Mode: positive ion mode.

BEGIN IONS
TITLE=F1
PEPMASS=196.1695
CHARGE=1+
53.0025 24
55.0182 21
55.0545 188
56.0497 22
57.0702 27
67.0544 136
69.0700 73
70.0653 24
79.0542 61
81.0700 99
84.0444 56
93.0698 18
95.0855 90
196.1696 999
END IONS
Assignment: C12H22NO+; most likely C12H21NO as [M+H]+. No structure assigned. (p = 0.74). RT 492 s.
Chance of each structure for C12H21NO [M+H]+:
  5-[(E)-oct-1-enyl]pyrrolidin-2-one, CCCCCCC=CC1CCC(=O)N1, p=16%
  something else, p=84%
Peak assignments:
  m/z 53.0025 C3HO+
  m/z 55.0182 C3H3O+
  m/z 55.0545 C4H7+
  m/z 56.0497 C3H6N+
  m/z 57.0702 C4H9+
  m/z 67.0544 C5H7+
  m/z 69.0700 C5H9+
  m/z 70.0653 C4H8N+
  m/z 79.0542 C6H7+
  m/z 81.0700 C6H9+
  m/z 84.0444 C4H6NO+
  m/z 93.0698 C7H9+
  m/z 95.0855 C7H11+
  m/z 196.1696 C12H22NO+ precursor

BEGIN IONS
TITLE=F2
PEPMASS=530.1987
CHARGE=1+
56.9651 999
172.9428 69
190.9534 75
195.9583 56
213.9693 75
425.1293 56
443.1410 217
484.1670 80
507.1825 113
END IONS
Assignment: Not annotated. RT 499 s.

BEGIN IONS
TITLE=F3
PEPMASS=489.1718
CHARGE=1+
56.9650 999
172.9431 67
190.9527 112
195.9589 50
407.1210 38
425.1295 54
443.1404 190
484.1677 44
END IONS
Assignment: No confident match or formula. RT 500 s.

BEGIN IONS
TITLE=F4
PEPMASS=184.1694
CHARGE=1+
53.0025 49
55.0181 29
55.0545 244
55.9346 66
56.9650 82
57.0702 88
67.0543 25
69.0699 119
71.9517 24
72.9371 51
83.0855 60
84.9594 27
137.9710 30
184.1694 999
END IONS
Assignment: Ion formula C11H22NO+; adduct and structure open. (p = 0.98). RT 502 s.
Peak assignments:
  m/z 53.0025 C3HO+
  m/z 55.0181 C3H3O+
  m/z 55.0545 C4H7+
  m/z 57.0702 C4H9+
  m/z 67.0543 C5H7+
  m/z 69.0699 C5H9+
  m/z 83.0855 C6H11+
  m/z 184.1694 C11H22NO+ precursor

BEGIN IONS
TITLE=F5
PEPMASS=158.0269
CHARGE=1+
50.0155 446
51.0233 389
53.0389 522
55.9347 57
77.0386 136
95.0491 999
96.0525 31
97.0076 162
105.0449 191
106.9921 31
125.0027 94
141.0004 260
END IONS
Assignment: C6H7NO2S, [M+H]+: Benzenesulfonamide or an isomer (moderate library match). NS(=O)(=O)c1ccccc1. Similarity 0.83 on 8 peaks. RT 505 s.
Peak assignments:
  m/z 50.0155 C4H2+•
  m/z 51.0233 C4H3+
  m/z 53.0389 C4H5+
  m/z 77.0386 C6H5+ (H3NO2S lost)
  m/z 95.0491 C6H7O+ (HNOS lost)

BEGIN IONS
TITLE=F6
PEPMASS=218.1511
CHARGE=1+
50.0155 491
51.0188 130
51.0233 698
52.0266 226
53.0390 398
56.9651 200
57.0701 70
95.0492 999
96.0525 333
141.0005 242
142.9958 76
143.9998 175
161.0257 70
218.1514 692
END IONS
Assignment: Ion formula C12H21NNaO+; adduct and structure open. Another ion of the same compound would help confirm this. (p = 0.97). RT 505 s.
Peak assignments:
  m/z 50.0155 C4H2+•
  m/z 51.0233 C4H3+
  m/z 53.0390 C4H5+
  m/z 57.0701 C4H9+
  m/z 95.0492 C6H7O+
  m/z 218.1514 C12H21NNaO+ precursor

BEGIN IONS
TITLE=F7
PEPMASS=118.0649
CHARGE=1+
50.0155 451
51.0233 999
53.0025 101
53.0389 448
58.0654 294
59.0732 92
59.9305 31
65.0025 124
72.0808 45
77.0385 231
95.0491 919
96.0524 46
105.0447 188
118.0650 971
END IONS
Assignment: Ion formula C8H8N+; adduct and structure open. (p = 0.99). RT 507 s.
Peak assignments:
  m/z 50.0155 C4H2+•
  m/z 51.0233 C4H3+ (C4H5N lost)
  m/z 53.0389 C4H5+ (C4H3N lost)
  m/z 77.0385 C6H5+ (C2H3N lost)
  m/z 118.0650 C8H8N+ precursor

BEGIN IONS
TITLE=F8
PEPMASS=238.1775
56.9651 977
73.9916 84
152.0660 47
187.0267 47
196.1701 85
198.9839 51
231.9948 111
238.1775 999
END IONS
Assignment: Not annotated. RT 507 s.

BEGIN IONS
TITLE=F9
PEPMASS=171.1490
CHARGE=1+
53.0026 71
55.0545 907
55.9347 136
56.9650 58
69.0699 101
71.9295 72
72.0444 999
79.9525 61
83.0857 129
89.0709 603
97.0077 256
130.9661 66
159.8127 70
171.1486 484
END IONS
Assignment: C9H19N2O+; most likely C9H18N2O as [M+H]+. No structure assigned. (p = 0.93). RT 509 s.
Chance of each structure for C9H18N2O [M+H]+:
  3-Cyclohexyl-1,1-dimethylurea, CN(C)C(=O)NC1CCCCC1, p=30%
  N,N,4,4,6-pentamethyl-5,6-dihydro-1,3-oxazin-2-amine, CC1CC(C)(C)N=C(N(C)C)O1, p=3%
  something else, p=67%
Peak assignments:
  m/z 53.0026 C3HO+
  m/z 55.0545 C4H7+
  m/z 69.0699 C5H9+
  m/z 72.0444 C3H6NO+ (C6H13N lost)
  m/z 83.0857 C6H11+ (C3H8N2O lost)
  m/z 89.0709 C3H9N2O+ (C6H10 lost)
  m/z 171.1486 C9H19N2O+ precursor

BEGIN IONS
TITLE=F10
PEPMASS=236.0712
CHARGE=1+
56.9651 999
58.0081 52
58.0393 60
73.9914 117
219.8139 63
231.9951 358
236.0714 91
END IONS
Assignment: No annotation. RT 512 s.

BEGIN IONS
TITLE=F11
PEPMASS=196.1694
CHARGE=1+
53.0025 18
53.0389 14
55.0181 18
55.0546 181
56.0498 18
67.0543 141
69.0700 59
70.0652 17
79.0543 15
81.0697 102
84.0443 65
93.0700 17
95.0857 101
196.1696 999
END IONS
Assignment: Ion formula C12H22NO+; adduct and structure open. (p = 1.00). RT 515 s.
Peak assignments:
  m/z 53.0025 C3HO+
  m/z 53.0389 C4H5+
  m/z 55.0181 C3H3O+
  m/z 55.0546 C4H7+
  m/z 56.0498 C3H6N+
  m/z 67.0543 C5H7+
  m/z 69.0700 C5H9+
  m/z 70.0652 C4H8N+
  m/z 79.0543 C6H7+
  m/z 81.0697 C6H9+
  m/z 84.0443 C4H6NO+
  m/z 93.0700 C7H9+
  m/z 95.0857 C7H11+
  m/z 196.1696 C12H22NO+ precursor

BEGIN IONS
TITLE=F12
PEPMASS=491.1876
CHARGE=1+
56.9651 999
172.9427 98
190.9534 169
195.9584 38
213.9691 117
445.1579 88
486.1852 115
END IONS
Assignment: No annotation. RT 518 s.

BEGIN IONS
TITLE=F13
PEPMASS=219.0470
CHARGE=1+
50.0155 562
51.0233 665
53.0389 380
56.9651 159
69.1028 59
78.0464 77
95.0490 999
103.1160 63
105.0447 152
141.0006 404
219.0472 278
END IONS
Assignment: [M+H]+ of C12H10O2S: Diphenylsulfone, O=S(=O)(c1ccccc1)c1ccccc1. (p = 0.93). RT 520 s.
Chance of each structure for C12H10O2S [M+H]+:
  Diphenylsulfone, O=S(=O)(c1ccccc1)c1ccccc1, p=93%
  something else, p=7%
Peak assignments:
  m/z 50.0155 C4H2+•
  m/z 51.0233 C4H3+
  m/z 53.0389 C4H5+
  m/z 95.0490 C6H7O+
  m/z 141.0006 C6H5O2S+ (*S(=O)(=O)c1ccccc1)
  m/z 219.0472 C12H11O2S+ precursor

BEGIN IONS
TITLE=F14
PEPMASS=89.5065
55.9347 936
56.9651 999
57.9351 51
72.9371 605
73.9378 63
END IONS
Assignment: No annotation. RT 526 s.

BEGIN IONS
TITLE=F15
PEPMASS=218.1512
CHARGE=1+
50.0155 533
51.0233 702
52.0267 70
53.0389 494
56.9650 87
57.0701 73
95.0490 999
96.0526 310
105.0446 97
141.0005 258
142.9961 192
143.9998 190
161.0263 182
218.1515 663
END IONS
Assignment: Ion formula C12H21NNaO+; adduct and structure open. Another ion of the same compound would help confirm this. (p = 0.97). RT 528 s.
Peak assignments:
  m/z 50.0155 C4H2+•
  m/z 51.0233 C4H3+
  m/z 53.0389 C4H5+
  m/z 57.0701 C4H9+
  m/z 95.0490 C6H7O+
  m/z 218.1515 C12H21NNaO+ precursor

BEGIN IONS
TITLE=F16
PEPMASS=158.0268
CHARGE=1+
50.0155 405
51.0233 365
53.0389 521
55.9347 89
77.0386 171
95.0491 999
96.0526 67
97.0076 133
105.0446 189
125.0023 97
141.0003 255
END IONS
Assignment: [M+H]+ of C6H7NO2S. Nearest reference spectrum Benzenesulfonamide, NS(=O)(=O)c1ccccc1; the fit is partial, so an isomer is as likely. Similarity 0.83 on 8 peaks. RT 529 s.
Peak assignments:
  m/z 50.0155 C4H2+•
  m/z 51.0233 C4H3+
  m/z 53.0389 C4H5+
  m/z 77.0386 C6H5+ (H3NO2S lost)
  m/z 95.0491 C6H7O+ (HNOS lost)

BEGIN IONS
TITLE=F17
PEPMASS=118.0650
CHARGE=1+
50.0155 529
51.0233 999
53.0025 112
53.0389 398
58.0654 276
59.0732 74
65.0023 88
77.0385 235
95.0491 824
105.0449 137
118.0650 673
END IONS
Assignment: Ion formula C8H8N+; adduct and structure open. (p = 0.99). RT 530 s.
Peak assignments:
  m/z 50.0155 C4H2+•
  m/z 51.0233 C4H3+ (C4H5N lost)
  m/z 53.0389 C4H5+ (C4H3N lost)
  m/z 77.0385 C6H5+ (C2H3N lost)
  m/z 118.0650 C8H8N+ precursor

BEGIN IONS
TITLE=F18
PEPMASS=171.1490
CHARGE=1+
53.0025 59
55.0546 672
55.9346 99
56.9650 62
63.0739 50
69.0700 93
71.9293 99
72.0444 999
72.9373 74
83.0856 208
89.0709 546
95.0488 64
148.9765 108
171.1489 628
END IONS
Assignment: C9H19N2O+; most likely C9H18N2O as [M+H]+. No structure assigned. (p = 0.97). RT 532 s.
Chance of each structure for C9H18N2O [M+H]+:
  3-Cyclohexyl-1,1-dimethylurea, CN(C)C(=O)NC1CCCCC1, p=40%
  something else, p=60%
Peak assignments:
  m/z 53.0025 C3HO+
  m/z 55.0546 C4H7+
  m/z 69.0700 C5H9+
  m/z 72.0444 C3H6NO+ (C6H13N lost)
  m/z 83.0856 C6H11+ (C3H8N2O lost)
  m/z 89.0709 C3H9N2O+ (C6H10 lost)
  m/z 171.1489 C9H19N2O+ precursor

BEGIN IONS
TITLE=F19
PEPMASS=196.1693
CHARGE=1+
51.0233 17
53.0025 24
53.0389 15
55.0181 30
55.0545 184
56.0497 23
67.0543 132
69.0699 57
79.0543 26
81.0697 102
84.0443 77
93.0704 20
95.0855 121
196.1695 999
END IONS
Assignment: C12H22NO+; most likely C12H21NO as [M+H]+. No structure assigned. (p = 0.74). RT 538 s.
Chance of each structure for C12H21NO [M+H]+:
  5-[(E)-oct-1-enyl]pyrrolidin-2-one, CCCCCCC=CC1CCC(=O)N1, p=16%
  something else, p=84%
Peak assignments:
  m/z 51.0233 C4H3+
  m/z 53.0025 C3HO+
  m/z 53.0389 C4H5+
  m/z 55.0181 C3H3O+
  m/z 55.0545 C4H7+
  m/z 56.0497 C3H6N+
  m/z 67.0543 C5H7+
  m/z 69.0699 C5H9+
  m/z 79.0543 C6H7+
  m/z 81.0697 C6H9+
  m/z 84.0443 C4H6NO+
  m/z 93.0704 C7H9+
  m/z 95.0855 C7H11+
  m/z 196.1695 C12H22NO+ precursor

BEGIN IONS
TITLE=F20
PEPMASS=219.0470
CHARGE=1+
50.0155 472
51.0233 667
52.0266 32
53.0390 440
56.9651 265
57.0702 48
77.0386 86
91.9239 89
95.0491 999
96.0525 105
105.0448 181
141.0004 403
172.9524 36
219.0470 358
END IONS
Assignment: [M+H]+ of C12H10O2S: Diphenylsulfone, O=S(=O)(c1ccccc1)c1ccccc1. Likely class: Benzene and substituted derivatives. (p = 0.93). RT 545 s.
Chance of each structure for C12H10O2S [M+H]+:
  Diphenylsulfone, O=S(=O)(c1ccccc1)c1ccccc1, p=93%
  something else, p=7%
Peak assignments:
  m/z 50.0155 C4H2+•
  m/z 51.0233 C4H3+
  m/z 53.0390 C4H5+
  m/z 77.0386 C6H5+ phenyl
  m/z 95.0491 C6H7O+
  m/z 141.0004 C6H5O2S+ (*S(=O)(=O)c1ccccc1)
  m/z 219.0470 C12H11O2S+ precursor

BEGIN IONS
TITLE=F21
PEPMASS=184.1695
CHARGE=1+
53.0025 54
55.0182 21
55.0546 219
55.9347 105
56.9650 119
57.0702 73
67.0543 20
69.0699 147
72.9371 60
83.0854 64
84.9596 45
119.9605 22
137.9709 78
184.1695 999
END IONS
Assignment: Ion formula C11H22NO+; adduct and structure open. (p = 0.98). RT 548 s.
Peak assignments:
  m/z 53.0025 C3HO+
  m/z 55.0182 C3H3O+
  m/z 55.0546 C4H7+
  m/z 57.0702 C4H9+
  m/z 67.0543 C5H7+
  m/z 69.0699 C5H9+
  m/z 83.0854 C6H11+
  m/z 184.1695 C11H22NO+ precursor

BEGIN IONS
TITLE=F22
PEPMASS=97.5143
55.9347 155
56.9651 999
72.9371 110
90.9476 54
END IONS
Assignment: Unassigned. RT 548 s.

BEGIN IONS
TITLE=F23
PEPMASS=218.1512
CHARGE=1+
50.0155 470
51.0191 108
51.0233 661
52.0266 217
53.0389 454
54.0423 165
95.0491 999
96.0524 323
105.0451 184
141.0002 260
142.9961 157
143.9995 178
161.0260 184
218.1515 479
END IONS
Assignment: Ion formula C12H21NNaO+; adduct and structure open. Another ion of the same compound would help confirm this. (p = 0.97). RT 551 s.
Peak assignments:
  m/z 50.0155 C4H2+•
  m/z 51.0233 C4H3+
  m/z 53.0389 C4H5+
  m/z 95.0491 C6H7O+
  m/z 218.1515 C12H21NNaO+ precursor

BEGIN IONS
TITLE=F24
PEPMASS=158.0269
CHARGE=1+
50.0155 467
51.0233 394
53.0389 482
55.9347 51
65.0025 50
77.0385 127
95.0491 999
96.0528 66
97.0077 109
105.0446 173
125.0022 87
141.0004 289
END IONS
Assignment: Level 3: C6H7NO2S | [M+H]+ | Benzenesulfonamide or isomer | NS(=O)(=O)c1ccccc1. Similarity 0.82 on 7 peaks. RT 552 s.
Peak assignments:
  m/z 50.0155 C4H2+•
  m/z 51.0233 C4H3+
  m/z 53.0389 C4H5+
  m/z 65.0025 C4HO+ (C2H7NOS lost)
  m/z 77.0385 C6H5+ (H3NO2S lost)
  m/z 95.0491 C6H7O+ (HNOS lost)

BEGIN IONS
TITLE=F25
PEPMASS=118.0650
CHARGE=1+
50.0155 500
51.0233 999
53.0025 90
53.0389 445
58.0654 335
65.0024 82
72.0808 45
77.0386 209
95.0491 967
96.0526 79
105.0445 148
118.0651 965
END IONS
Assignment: Ion formula C8H8N+; adduct and structure open. (p = 0.99). RT 553 s.
Peak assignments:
  m/z 50.0155 C4H2+•
  m/z 51.0233 C4H3+ (C4H5N lost)
  m/z 53.0389 C4H5+ (C4H3N lost)
  m/z 77.0386 C6H5+ (C2H3N lost)
  m/z 118.0651 C8H8N+ precursor

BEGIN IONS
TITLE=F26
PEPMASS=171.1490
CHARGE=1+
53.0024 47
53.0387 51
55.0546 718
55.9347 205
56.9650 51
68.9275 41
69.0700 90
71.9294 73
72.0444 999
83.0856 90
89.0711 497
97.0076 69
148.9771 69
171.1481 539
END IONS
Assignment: C9H19N2O+; most likely C9H18N2O as [M+H]+. No structure assigned. (p = 0.94). RT 555 s.
Chance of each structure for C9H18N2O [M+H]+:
  3-Cyclohexyl-1,1-dimethylurea, CN(C)C(=O)NC1CCCCC1, p=30%
  N,N,4,4,6-pentamethyl-5,6-dihydro-1,3-oxazin-2-amine, CC1CC(C)(C)N=C(N(C)C)O1, p=3%
  something else, p=67%
Peak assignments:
  m/z 53.0024 C3HO+
  m/z 53.0387 C4H5+
  m/z 55.0546 C4H7+
  m/z 69.0700 C5H9+
  m/z 72.0444 C3H6NO+ (C6H13N lost)
  m/z 83.0856 C6H11+ (C3H8N2O lost)
  m/z 89.0711 C3H9N2O+ (C6H10 lost)
  m/z 171.1481 C9H19N2O+ precursor

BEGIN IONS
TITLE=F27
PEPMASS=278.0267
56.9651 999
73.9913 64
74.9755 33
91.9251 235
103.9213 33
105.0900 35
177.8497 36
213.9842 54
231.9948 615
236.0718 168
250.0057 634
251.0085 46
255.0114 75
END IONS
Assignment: Not annotated. RT 567 s.

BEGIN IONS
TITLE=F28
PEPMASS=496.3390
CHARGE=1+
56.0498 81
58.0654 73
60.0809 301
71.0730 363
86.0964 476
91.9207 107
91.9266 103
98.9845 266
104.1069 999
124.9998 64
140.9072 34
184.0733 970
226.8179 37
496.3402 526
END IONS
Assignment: Lipid: LPC 16:0 (C24H50NO7P, [M+H]+). Branching and the place of the chain on the backbone are not determined. RT 569 s.
Peak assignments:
  m/z 56.0498 C3H6N+
  m/z 58.0654 C3H8N+
  m/z 60.0809 C3H10N+
  m/z 86.0964 C5H12N+
  m/z 98.9845 H4O4P+
  m/z 104.1069 C5H14NO+
  m/z 124.9998 C2H6O4P+
  m/z 184.0733 C5H15NO4P+
  m/z 496.3402 C24H51NO7P+ precursor

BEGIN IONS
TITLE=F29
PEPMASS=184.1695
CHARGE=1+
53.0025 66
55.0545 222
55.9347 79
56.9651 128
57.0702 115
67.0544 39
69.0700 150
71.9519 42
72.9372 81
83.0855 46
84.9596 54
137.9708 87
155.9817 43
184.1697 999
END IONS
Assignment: Ion formula C11H22NO+; adduct and structure open. (p = 0.98). RT 571 s.
Peak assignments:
  m/z 53.0025 C3HO+
  m/z 55.0545 C4H7+
  m/z 57.0702 C4H9+
  m/z 67.0544 C5H7+
  m/z 69.0700 C5H9+
  m/z 83.0855 C6H11+
  m/z 184.1697 C11H22NO+ precursor

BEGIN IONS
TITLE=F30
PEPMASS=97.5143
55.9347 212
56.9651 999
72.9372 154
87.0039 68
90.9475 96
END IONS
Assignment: Unknown. RT 572 s.

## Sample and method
Source: Homo sapiens
MS platform: Q Exactive
Material: plasma
Clinical group: first episode psychosis
Project: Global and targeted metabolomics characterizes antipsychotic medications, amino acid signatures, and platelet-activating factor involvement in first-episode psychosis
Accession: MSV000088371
